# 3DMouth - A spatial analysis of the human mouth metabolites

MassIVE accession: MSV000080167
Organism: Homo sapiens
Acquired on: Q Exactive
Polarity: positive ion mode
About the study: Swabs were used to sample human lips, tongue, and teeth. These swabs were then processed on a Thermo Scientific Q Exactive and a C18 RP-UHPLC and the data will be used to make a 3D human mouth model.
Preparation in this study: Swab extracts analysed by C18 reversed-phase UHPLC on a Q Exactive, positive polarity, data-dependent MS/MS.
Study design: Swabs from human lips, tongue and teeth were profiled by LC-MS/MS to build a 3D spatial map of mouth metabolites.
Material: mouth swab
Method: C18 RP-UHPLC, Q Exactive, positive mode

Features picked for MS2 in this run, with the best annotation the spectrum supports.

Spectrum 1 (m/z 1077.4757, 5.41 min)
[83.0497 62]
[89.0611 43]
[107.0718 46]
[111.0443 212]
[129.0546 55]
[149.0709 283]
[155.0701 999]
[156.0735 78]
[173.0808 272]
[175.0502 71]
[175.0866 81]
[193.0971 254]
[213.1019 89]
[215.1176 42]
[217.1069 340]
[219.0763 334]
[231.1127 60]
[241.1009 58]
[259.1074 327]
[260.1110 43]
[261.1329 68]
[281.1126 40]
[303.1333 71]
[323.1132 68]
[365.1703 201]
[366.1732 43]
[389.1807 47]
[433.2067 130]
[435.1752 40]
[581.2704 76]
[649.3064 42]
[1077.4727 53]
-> No confident match or formula.

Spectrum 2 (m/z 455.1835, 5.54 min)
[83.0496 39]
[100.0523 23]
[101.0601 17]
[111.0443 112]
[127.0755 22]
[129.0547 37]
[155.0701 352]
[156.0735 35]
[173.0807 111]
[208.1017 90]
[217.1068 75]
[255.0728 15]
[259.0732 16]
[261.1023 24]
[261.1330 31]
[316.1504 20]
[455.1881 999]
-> No confident match or formula.

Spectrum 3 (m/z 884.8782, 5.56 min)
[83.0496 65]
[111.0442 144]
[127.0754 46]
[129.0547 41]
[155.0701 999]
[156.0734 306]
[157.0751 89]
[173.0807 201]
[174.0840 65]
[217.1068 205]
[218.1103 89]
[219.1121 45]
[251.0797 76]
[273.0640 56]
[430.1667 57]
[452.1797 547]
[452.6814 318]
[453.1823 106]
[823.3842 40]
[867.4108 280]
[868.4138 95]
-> Unassigned.

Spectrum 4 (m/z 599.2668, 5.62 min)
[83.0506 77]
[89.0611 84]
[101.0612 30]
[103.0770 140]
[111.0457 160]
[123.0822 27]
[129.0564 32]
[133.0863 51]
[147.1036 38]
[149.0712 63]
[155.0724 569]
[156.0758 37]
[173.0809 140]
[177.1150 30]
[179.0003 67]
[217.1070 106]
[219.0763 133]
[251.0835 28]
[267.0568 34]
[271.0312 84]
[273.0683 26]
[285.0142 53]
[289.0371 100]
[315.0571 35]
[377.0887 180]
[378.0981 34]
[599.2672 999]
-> No annotation.

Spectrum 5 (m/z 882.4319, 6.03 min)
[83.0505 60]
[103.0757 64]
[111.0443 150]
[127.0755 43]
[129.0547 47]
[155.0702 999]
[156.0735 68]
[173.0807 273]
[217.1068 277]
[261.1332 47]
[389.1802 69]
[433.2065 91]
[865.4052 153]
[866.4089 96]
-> C40H68NO20+; most likely C40H64O20 as [M+NH4]+. No structure assigned. Estimated probability 0.92.
Annotated peaks: 865.4052: C40H65O20+ loss of NH3; 433.2065: C20H33O10+; 389.1802: C18H29O9+; 261.1332: C12H21O6+; 217.1068: C10H17O5+; 173.0807: C8H13O4+; 129.0547: C6H9O3+; 127.0755: C7H11O2+; 111.0443: C6H7O2+; 103.0757: C5H11O2+

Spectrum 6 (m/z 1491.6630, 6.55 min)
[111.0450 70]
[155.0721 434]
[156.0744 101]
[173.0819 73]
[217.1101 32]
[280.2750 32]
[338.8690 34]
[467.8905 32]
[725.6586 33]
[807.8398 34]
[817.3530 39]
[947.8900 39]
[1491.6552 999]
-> Not annotated.
